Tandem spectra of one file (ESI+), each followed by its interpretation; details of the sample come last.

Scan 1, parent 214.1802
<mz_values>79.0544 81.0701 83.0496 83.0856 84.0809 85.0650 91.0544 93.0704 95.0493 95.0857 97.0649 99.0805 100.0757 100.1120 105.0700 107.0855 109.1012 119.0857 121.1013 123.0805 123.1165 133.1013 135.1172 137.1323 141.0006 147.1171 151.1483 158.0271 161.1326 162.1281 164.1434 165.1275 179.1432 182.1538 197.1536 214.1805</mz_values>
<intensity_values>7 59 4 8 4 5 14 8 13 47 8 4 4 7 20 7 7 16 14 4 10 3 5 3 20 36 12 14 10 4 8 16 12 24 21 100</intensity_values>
<assignment>"C6H7+ (loss of C6H17NO2)" "C6H9+ (loss of C6H15NO2)" "C5H7O+ (loss of C7H17NO)" "C6H11+ (loss of C6H13NO2)" "C5H10N+ (loss of C7H14O2)" "C5H9O+ (loss of C7H15NO)" "C7H7+ (loss of C5H17NO2)" "C7H9+ (loss of C5H15NO2)" "C6H7O+ (loss of C6H17NO)" "C7H11+ (loss of C5H13NO2)" "C6H9O+ (loss of C6H15NO)" "C6H11O+ (loss of C6H13NO)" "C5H10NO+ (loss of C7H14O)" "C6H14N+ (loss of C6H10O2)" "C8H9+ (loss of C4H15NO2)" "C8H11+ (loss of C4H13NO2)" "C8H13+ (loss of C4H11NO2)" "C9H11+ (loss of C3H13NO2)" "C9H13+ (loss of C3H11NO2)" "" "C9H15+ (loss of C3H9NO2)" "C10H13+ (loss of C2H11NO2)" "C10H15+ (loss of C2H9NO2)" "C10H17+ (loss of C2H7NO2)" "" "C11H15+ (loss of CH9NO2)" "C11H19+ (loss of CH5NO2)" "" "C12H17+ (loss of 2 H2O + NH3)" "C11H16N+ (loss of CH8O2)" "C11H18N+ (loss of CH6O2)" "C11H17O+ (loss of CH7NO)" "C12H19O+ (loss of H2O + NH3)" "C11H20NO+ (loss of CH4O)" "C12H21O2+ (loss of NH3)" "C12H24NO2+ (precursor)"</assignment>
Which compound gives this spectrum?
The ion is C12H24NO2+. Retention 462 s.

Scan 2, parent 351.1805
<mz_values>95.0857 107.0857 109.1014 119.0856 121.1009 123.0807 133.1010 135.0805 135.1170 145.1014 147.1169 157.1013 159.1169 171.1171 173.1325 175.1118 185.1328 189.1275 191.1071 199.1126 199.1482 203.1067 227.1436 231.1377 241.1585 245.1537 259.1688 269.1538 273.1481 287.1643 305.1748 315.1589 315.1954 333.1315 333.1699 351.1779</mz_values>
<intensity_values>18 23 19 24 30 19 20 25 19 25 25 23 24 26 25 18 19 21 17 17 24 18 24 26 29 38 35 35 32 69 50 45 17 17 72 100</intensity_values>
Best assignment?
No confident match or formula. Retention 455 s.

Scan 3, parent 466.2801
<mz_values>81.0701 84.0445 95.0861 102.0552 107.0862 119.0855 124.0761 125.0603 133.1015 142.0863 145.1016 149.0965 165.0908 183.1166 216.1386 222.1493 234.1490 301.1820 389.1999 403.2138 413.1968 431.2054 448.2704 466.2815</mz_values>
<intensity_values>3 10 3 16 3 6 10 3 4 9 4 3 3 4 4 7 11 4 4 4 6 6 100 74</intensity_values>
<assignment>"" "C4H6NO+" "" "C4H8NO2+" "" "C9H11+" "C7H10NO+" "" "C10H13+" "C7H12NO2+" "C11H13+" "" "" "" "C14H18NO+" "C13H20NO2+" "C14H20NO2+" "" "" "" "" "" "C25H38NO6+ (loss of H2O)" "C25H40NO7+ (precursor)"</assignment>
Annotation?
The ion is C25H40NO7+. Retention 472 s.

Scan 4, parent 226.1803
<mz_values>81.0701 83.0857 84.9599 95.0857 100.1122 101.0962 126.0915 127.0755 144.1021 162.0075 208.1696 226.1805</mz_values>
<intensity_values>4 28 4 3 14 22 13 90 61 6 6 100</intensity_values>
<assignment>"C6H9+ (loss of C7H15NO2)" "C6H11+ (loss of C7H13NO2)" "" "" "C6H14N+ (loss of C7H10O2)" "C6H13O+ (loss of C7H11NO)" "C7H12NO+ (loss of C6H12O)" "C7H11O2+ (loss of C6H13N)" "C7H14NO2+ (loss of C6H10)" "" "C13H22NO+ (loss of H2O)" "C13H24NO2+ (precursor)"</assignment>
What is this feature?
The ion is C13H24NO2+. Retention 467 s.

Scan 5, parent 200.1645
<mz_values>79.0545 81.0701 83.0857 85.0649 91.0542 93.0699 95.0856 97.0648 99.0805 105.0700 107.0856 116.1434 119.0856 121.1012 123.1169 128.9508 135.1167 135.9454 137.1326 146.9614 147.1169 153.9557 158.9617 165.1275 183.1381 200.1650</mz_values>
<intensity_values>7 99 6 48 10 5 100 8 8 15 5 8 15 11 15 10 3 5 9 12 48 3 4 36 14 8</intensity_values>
<assignment>"C6H7+ (loss of C5H15NO2)" "C6H9+ (loss of C5H13NO2)" "C6H11+ (loss of C5H11NO2)" "C5H9O+ (loss of C6H13NO)" "C7H7+ (loss of C4H15NO2)" "C7H9+ (loss of C4H13NO2)" "C7H11+ (loss of C4H11NO2)" "C6H9O+ (loss of C5H13NO)" "C6H11O+ (loss of C5H11NO)" "C8H9+ (loss of C3H13NO2)" "C8H11+ (loss of C3H11NO2)" "C7H18N+ (loss of C4H4O2)" "C9H11+ (loss of C2H11NO2)" "C9H13+ (loss of C2H9NO2)" "C9H15+ (loss of C2H7NO2)" "" "" "" "C10H17+ (loss of CH5NO2)" "" "C11H15+ (loss of 2 H2O + NH3)" "" "" "C11H17O+ (loss of H2O + NH3)" "C11H19O2+ (loss of NH3)" "C11H22NO2+ (precursor)"</assignment>
What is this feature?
The ion is C11H22NO2+. Retention 466 s.

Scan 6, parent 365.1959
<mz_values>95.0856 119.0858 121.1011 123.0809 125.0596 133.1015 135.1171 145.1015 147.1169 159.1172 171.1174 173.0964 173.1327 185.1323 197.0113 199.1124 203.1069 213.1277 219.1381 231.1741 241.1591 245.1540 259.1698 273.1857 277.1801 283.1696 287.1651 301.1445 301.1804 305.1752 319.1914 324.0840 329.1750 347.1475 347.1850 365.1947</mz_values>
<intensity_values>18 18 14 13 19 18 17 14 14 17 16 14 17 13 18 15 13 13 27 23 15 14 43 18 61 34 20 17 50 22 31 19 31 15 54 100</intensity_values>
<assignment>"C7H11+" "C9H11+" "C9H13+" "C8H11O+" "C7H9O2+" "C10H13+" "C10H15+" "C11H13+" "C11H15+" "C12H15+" "C13H15+ (loss of C7H14O6)" "C12H13O+ (loss of C8H16O5)" "C13H17+ (loss of C7H12O6)" "C14H17+ (loss of C6H12O6)" "" "C14H15O+ (loss of C6H14O5)" "C13H15O2+ (loss of C7H14O4)" "C15H17O+ (loss of C5H12O5)" "C14H19O2+ (loss of C6H10O4)" "C16H23O+ (loss of C4H6O5)" "C17H21O+ (loss of C3H8O5)" "C16H21O2+ (loss of C4H8O4)" "C17H23O2+ (loss of C3H6O4)" "C18H25O2+ (loss of C2H4O4)" "C17H25O3+ (loss of C3H4O3)" "C19H23O2+ (loss of CH6O4)" "C18H23O3+ (loss of C2H6O3)" "C18H21O4+ (loss of C2H8O2)" "C19H25O3+ (loss of CH2O2 + H2O)" "C18H25O4+ (loss of C2H4O2)" "C19H27O4+ (loss of CH2O2)" "" "C20H25O4+ (loss of 2 H2O)" "" "C20H27O5+ (loss of H2O)" "C20H29O6+ (precursor)"</assignment>
Which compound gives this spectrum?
Ion C20H29O6+, likely [M+H]+ of C20H28O6; structure open. Retention 458 s.

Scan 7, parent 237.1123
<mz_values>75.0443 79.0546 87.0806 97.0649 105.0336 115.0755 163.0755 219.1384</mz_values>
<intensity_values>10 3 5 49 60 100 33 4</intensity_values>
<assignment>"C3H7O2+ (loss of C10H10O2)" "" "C5H11O+ (loss of C8H6O3)" "C6H9O+ (loss of C7H8O3)" "C7H5O+ (loss of C6H12O3)" "C6H11O2+ (loss of C7H6O2)" "C10H11O2+ (loss of C3H6O2)" ""</assignment>
Which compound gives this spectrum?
Ion C13H17O4+, likely [M+H]+ of C13H16O4; structure open. Likely class: Benzene and substituted derivatives. Retention 477 s.

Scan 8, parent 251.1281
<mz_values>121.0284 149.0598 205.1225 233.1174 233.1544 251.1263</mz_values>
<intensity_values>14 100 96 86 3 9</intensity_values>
<assignment>"C7H5O2+ (loss of C7H14O2)" "C9H9O2+ (loss of C5H10O2)" "C13H17O2+ (loss of CH2O2)" "C14H17O3+ (loss of H2O)" "" "C14H19O4+ (precursor)"</assignment>
Best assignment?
Ion C14H19O4+, likely [M+H]+ of C14H18O4; structure open. Retention 480 s.
Chance of each structure for C14H18O4 [M+H]+: 5-(4-ethoxyphenyl)-3-methyl-5-oxopentanoic acid, CCOc1ccc(C(=O)CC(C)CC(=O)O)cc1, p=22%; 6-(4-ethoxyphenyl)-6-oxohexanoic acid, CCOc1ccc(C(=O)CCCCC(=O)O)cc1, p=17%; something else, p=61%

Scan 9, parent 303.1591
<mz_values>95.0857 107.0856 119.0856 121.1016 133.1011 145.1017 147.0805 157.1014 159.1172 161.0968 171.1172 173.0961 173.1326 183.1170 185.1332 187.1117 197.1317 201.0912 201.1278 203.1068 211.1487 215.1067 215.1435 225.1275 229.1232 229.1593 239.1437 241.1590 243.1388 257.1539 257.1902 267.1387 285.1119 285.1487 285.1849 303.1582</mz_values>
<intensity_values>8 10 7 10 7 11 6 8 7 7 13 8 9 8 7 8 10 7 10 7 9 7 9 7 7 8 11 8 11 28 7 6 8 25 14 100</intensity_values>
<assignment>"C7H11+" "C8H11+ (loss of C10H12O4)" "C9H11+ (loss of C9H12O4)" "C9H13+ (loss of C9H10O4)" "C10H13+ (loss of C8H10O4)" "C11H13+ (loss of C7H10O4)" "C10H11O+ (loss of C8H12O3)" "C12H13+ (loss of C6H10O4)" "C12H15+ (loss of C6H8O4)" "C11H13O+ (loss of C7H10O3)" "C13H15+ (loss of C5H8O4)" "C12H13O+ (loss of C6H10O3)" "C13H17+ (loss of C5H6O4)" "C14H15+ (loss of C4H8O4)" "C14H17+ (loss of C4H6O4)" "C13H15O+ (loss of C5H8O3)" "C15H17+ (loss of C3H6O4)" "C13H13O2+ (loss of C5H10O2)" "C14H17O+ (loss of C4H6O3)" "C13H15O2+ (loss of C5H8O2)" "C16H19+ (loss of C2H4O4)" "C14H15O2+ (loss of C4H8O2)" "C15H19O+ (loss of C3H4O3)" "C16H17O+ (loss of C2H6O3)" "C15H17O2+ (loss of C3H6O2)" "C16H21O+ (loss of C2H2O3)" "C17H19O+ (loss of CH2O2 + H2O)" "C17H21O+ (loss of CH2O3)" "C16H19O2+ (loss of C2H4O2)" "C17H21O2+ (loss of CH2O2)" "" "C18H19O2+ (loss of 2 H2O)" "" "C18H21O3+ (loss of H2O)" "" "C18H23O4+ (precursor)"</assignment>
What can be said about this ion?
The ion is C18H23O4+. Retention 478 s.

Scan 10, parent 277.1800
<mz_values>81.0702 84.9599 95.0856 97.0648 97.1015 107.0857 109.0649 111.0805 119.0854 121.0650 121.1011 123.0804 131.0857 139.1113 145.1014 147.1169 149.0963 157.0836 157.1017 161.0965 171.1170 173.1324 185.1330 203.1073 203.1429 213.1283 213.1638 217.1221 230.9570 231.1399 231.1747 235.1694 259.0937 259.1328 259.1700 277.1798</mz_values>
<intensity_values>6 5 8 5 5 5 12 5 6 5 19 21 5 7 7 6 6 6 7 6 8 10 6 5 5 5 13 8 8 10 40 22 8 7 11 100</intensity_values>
<assignment>"C6H9+ (loss of C11H16O3)" "" "C7H11+ (loss of C10H14O3)" "C6H9O+ (loss of C11H16O2)" "C7H13+ (loss of C10H12O3)" "C8H11+ (loss of C9H14O3)" "C7H9O+ (loss of C10H16O2)" "C7H11O+ (loss of C10H14O2)" "C9H11+ (loss of C8H14O3)" "C8H9O+ (loss of C9H16O2)" "C9H13+ (loss of C8H12O3)" "C8H11O+ (loss of C9H14O2)" "C10H11+ (loss of C7H14O3)" "C9H15O+ (loss of C8H10O2)" "C11H13+ (loss of C6H12O3)" "C11H15+ (loss of C6H10O3)" "C10H13O+ (loss of C7H12O2)" "" "C12H13+ (loss of C5H12O3)" "C11H13O+ (loss of C6H12O2)" "C13H15+ (loss of C4H10O3)" "C13H17+ (loss of C4H8O3)" "C14H17+ (loss of C3H8O3)" "C13H15O2+ (loss of C4H10O)" "C14H19O+ (loss of C3H6O2)" "C15H17O+ (loss of C2H8O2)" "C16H21+ (loss of CH2O2 + H2O)" "C14H17O2+ (loss of C3H8O)" "" "" "C16H23O+ (loss of CH2O2)" "C15H23O2+ (loss of C2H2O)" "" "" "C17H23O2+ (loss of H2O)" "C17H25O3+ (precursor)"</assignment>
Best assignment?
The ion is C17H25O3+. Retention 481 s.

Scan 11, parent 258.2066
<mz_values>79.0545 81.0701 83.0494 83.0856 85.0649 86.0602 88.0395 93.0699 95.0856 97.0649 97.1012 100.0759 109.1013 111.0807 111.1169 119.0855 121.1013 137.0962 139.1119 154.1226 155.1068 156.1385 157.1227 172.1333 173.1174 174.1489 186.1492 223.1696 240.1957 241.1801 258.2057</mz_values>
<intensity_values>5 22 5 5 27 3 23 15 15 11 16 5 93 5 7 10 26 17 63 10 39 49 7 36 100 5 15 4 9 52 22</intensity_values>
<assignment>"C6H7+ (loss of C8H21NO3)" "C6H9+ (loss of C8H19NO3)" "C5H7O+ (loss of C9H21NO2)" "C6H11+ (loss of C8H17NO3)" "C5H9O+ (loss of C9H19NO2)" "" "" "C7H9+ (loss of C7H19NO3)" "C7H11+ (loss of C7H17NO3)" "C6H9O+ (loss of C8H19NO2)" "C7H13+ (loss of C7H15NO3)" "" "C8H13+ (loss of C6H15NO3)" "C7H11O+ (loss of C7H17NO2)" "C8H15+ (loss of C6H13NO3)" "C9H11+ (loss of C5H17NO3)" "C9H13+ (loss of C5H15NO3)" "C9H13O+ (loss of C5H15NO2)" "C9H15O+ (loss of C5H13NO2)" "C9H16NO+ (loss of C5H12O2)" "C9H15O2+ (loss of C5H13NO)" "C9H18NO+ (loss of C5H10O2)" "C9H17O2+ (loss of C5H11NO)" "C9H18NO2+ (loss of C5H10O)" "C9H17O3+ (loss of C5H11N)" "C9H20NO2+ (loss of C5H8O)" "C10H20NO2+ (loss of C4H8O)" "" "C14H26NO2+ (loss of H2O)" "C14H25O3+ (loss of NH3)" "C14H28NO3+ (precursor)"</assignment>
Which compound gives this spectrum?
The ion is C14H28NO3+. Retention 464 s.

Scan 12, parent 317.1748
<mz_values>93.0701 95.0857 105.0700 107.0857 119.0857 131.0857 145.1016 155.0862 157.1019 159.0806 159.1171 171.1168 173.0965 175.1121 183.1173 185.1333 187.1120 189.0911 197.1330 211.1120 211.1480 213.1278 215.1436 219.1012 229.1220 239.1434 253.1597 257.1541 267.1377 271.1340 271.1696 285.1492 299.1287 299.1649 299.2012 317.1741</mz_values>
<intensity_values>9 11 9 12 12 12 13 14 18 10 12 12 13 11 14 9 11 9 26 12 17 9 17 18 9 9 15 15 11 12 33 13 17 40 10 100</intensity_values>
<assignment>"C7H9+" "C7H11+" "C8H9+" "C8H11+" "C9H11+ (loss of C10H14O4)" "C10H11+ (loss of C9H14O4)" "C11H13+ (loss of C8H12O4)" "C12H11+ (loss of C7H14O4)" "C12H13+ (loss of C7H12O4)" "C11H11O+ (loss of C8H14O3)" "C12H15+ (loss of C7H10O4)" "C13H15+ (loss of C6H10O4)" "C12H13O+ (loss of C7H12O3)" "C12H15O+ (loss of C7H10O3)" "C14H15+ (loss of C5H10O4)" "C14H17+ (loss of C5H8O4)" "C13H15O+ (loss of C6H10O3)" "C12H13O2+ (loss of C7H12O2)" "C15H17+ (loss of C4H8O4)" "C15H15O+ (loss of C4H10O3)" "C16H19+ (loss of C3H6O4)" "C15H17O+ (loss of C4H8O3)" "C15H19O+ (loss of C4H6O3)" "C13H15O3+ (loss of C6H10O)" "C15H17O2+ (loss of C4H8O2)" "C17H19O+ (loss of C2H6O3)" "C18H21O+ (loss of CH2O2 + H2O)" "C17H21O2+ (loss of C2H4O2)" "C18H19O2+ (loss of CH6O2)" "C17H19O3+ (loss of C2H6O)" "C18H23O2+ (loss of CH2O2)" "C18H21O3+ (loss of CH4O)" "" "C19H23O3+ (loss of H2O)" "" "C19H25O4+ (precursor)"</assignment>
Identity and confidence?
The ion is C19H25O4+. Retention 463 s.

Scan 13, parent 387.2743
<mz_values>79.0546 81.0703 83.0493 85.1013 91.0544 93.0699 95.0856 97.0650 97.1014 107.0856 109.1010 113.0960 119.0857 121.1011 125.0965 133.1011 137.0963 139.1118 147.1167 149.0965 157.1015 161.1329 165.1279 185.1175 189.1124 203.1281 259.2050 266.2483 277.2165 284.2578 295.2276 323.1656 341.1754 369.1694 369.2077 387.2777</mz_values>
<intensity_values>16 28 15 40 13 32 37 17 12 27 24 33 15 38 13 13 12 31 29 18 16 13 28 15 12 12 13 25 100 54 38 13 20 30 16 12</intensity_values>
<assignment>"C6H7+" "C6H9+" "C5H7O+" "C6H13+" "C7H7+" "C7H9+" "C7H11+" "C6H9O+" "C7H13+" "C8H11+" "C8H13+" "C7H13O+" "C9H11+" "C9H13+" "C8H13O+" "C10H13+" "C9H13O+" "C9H15O+" "C11H15+" "C10H13O+" "C12H13+" "C12H17+" "C11H17O+" "C10H17O3+" "C9H17O4+ (loss of C12H22O2)" "C10H19O4+ (loss of C11H20O2)" "C18H27O+ (loss of C3H12O5)" "" "C18H29O2+ (loss of C3H10O4)" "" "C18H31O3+ (loss of C3H8O3)" "" "" "" "" "C21H39O6+ (precursor)"</assignment>
Identity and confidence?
The ion is C21H39O6+. This ion alone may not settle the call. Retention 459 s.

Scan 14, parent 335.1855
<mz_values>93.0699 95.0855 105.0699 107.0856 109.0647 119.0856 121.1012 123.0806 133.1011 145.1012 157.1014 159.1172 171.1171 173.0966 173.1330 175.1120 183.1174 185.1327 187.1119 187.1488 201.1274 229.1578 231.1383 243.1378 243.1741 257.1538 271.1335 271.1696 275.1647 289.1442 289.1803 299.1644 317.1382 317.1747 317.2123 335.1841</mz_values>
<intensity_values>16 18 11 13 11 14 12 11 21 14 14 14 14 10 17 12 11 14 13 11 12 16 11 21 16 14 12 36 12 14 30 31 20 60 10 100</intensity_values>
<assignment>"C7H9+" "C7H11+" "C8H9+" "C8H11+" "C7H9O+" "C9H11+" "C9H13+" "C8H11O+" "C10H13+" "C11H13+ (loss of C8H14O5)" "C12H13+ (loss of C7H14O5)" "C12H15+ (loss of C7H12O5)" "C13H15+ (loss of C6H12O5)" "C12H13O+ (loss of C7H14O4)" "C13H17+ (loss of C6H10O5)" "C12H15O+ (loss of C7H12O4)" "C14H15+ (loss of C5H12O5)" "C14H17+ (loss of C5H10O5)" "C13H15O+ (loss of C6H12O4)" "C14H19+ (loss of C5H8O5)" "C14H17O+ (loss of C5H10O4)" "" "C15H19O2+ (loss of C4H8O3)" "C16H19O2+ (loss of C3H8O3)" "C17H23O+ (loss of C2H4O4)" "C17H21O2+ (loss of C2H6O3)" "C17H19O3+ (loss of C2H8O2)" "C18H23O2+ (loss of CH2O2 + H2O)" "C17H23O3+ (loss of C2H4O2)" "C17H21O4+ (loss of C2H6O)" "C18H25O3+ (loss of CH2O2)" "C19H23O3+ (loss of 2 H2O)" "" "C19H25O4+ (loss of H2O)" "" "C19H27O5+ (precursor)"</assignment>
What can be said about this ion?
The ion is C19H27O5+. Retention 464 s.

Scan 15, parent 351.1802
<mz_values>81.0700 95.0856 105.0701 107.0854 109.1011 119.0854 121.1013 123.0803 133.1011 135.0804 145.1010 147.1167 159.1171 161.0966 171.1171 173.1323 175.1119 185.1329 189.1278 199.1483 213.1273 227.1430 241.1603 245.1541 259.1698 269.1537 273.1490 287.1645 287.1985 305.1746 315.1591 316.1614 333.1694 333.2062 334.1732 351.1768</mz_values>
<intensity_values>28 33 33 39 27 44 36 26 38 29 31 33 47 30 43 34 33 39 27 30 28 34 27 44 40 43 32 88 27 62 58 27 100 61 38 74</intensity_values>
<assignment>"C6H9+" "C7H11+" "C8H9+" "C8H11+" "C8H13+" "C9H11+" "C9H13+" "C8H11O+" "C10H13+" "C9H11O+" "C11H13+" "C11H15+" "C12H15+ (loss of C7H12O6)" "C11H13O+ (loss of C8H14O5)" "C13H15+ (loss of C6H12O6)" "C13H17+ (loss of C6H10O6)" "C12H15O+ (loss of C7H12O5)" "C14H17+ (loss of C5H10O6)" "C13H17O+ (loss of C6H10O5)" "C15H19+ (loss of C4H8O6)" "C15H17O+ (loss of C4H10O5)" "C16H19O+ (loss of C3H8O5)" "" "C16H21O2+ (loss of C3H6O4)" "C17H23O2+ (loss of C2H4O4)" "C18H21O2+ (loss of CH6O4)" "C17H21O3+ (loss of C2H6O3)" "C18H23O3+ (loss of CH2O2 + H2O)" "" "C18H25O4+ (loss of CH2O2)" "C19H23O4+ (loss of 2 H2O)" "" "C19H25O5+ (loss of H2O)" "" "" "C19H27O6+ (precursor)"</assignment>
What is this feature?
Ion C19H27O6+, likely [M+H]+ of C19H26O6; structure open. Retention 475 s.

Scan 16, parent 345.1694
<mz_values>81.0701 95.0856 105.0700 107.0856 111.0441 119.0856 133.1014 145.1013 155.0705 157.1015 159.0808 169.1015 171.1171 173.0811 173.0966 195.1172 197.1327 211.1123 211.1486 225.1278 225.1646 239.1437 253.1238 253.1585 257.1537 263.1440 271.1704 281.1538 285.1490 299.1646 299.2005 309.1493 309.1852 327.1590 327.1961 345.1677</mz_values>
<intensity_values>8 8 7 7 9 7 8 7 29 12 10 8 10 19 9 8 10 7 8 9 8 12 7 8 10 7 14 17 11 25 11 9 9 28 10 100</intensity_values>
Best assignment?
No confident match or formula. Retention 453 s.

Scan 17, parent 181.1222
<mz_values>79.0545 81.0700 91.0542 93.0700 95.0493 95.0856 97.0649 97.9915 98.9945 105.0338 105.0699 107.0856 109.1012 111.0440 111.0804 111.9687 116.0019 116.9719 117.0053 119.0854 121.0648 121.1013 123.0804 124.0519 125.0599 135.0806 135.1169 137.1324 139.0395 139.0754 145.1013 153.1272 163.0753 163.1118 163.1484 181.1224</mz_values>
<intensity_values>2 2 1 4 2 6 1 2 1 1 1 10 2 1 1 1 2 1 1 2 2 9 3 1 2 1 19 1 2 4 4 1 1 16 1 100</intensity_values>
<assignment>"C6H7+ (loss of C5H10O2)" "C6H9+ (loss of C5H8O2)" "C7H7+ (loss of C4H10O2)" "C7H9+ (loss of C4H8O2)" "" "C7H11+ (loss of C4H6O2)" "C6H9O+ (loss of C5H8O)" "" "" "" "C8H9+ (loss of C3H8O2)" "C8H11+ (loss of C3H6O2)" "C8H13+ (loss of C3H4O2)" "C6H7O2+ (loss of C5H10)" "" "" "" "" "" "C9H11+ (loss of C2H6O2)" "C8H9O+ (loss of C3H8O)" "C9H13+ (loss of C2H4O2)" "C8H11O+ (loss of C3H6O)" "" "C7H9O2+ (loss of C4H8)" "" "C10H15+ (loss of CH2O2)" "C10H17+ (loss of CO2)" "" "C8H11O2+ (loss of C3H6)" "C11H13+ (loss of 2 H2O)" "C10H17O+ (loss of CO)" "" "C11H15O+ (loss of H2O)" "" "C11H17O2+ (precursor)"</assignment>
Which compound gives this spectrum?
[M+H]+, C11H16O2, O=C1C=C2C(C)(C)CCCC2(C)O1, Dihydroactinidiolide [level 2]. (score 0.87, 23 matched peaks). Retention 476 s.

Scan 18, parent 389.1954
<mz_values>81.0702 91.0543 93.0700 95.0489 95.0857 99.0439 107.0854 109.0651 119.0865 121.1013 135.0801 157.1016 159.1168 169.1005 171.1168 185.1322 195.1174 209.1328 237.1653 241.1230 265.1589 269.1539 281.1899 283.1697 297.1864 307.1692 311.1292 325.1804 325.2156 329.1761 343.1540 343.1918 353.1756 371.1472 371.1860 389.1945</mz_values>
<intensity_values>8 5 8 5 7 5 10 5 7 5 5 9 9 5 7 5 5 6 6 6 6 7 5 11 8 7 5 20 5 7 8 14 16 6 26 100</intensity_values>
<assignment>"C6H9+" "C7H7+" "C7H9+" "C6H7O+" "C7H11+" "C5H7O2+" "C8H11+" "C7H9O+" "C9H11+" "C9H13+" "C9H11O+" "C12H13+" "C12H15+" "C13H13+" "C13H15+" "C14H17+" "C15H15+ (loss of C7H14O6)" "C16H17+ (loss of C6H12O6)" "" "C16H17O2+ (loss of C6H12O4)" "C19H21O+ (loss of C3H8O5)" "C18H21O2+ (loss of C4H8O4)" "C20H25O+ (loss of C2H4O5)" "C19H23O2+ (loss of C3H6O4)" "" "C21H23O2+ (loss of CH6O4)" "" "C21H25O3+ (loss of CH2O2 + H2O)" "" "C20H25O4+ (loss of C2H4O2)" "C20H23O5+ (loss of C2H6O)" "C21H27O4+ (loss of CH2O2)" "C22H25O4+ (loss of 2 H2O)" "" "C22H27O5+ (loss of H2O)" "C22H29O6+ (precursor)"</assignment>
Identity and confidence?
The ion is C22H29O6+. Retention 474 s.

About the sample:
Source given for the study: environmental samples
Instrument: Q Exactive
Preparation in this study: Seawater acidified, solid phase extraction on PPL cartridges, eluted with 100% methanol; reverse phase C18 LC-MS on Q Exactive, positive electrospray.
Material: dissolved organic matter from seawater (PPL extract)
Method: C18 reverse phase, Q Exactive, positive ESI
Extract: solid phase extraction (PPL), methanol
Study: Lab ETNP 2017 and 2018
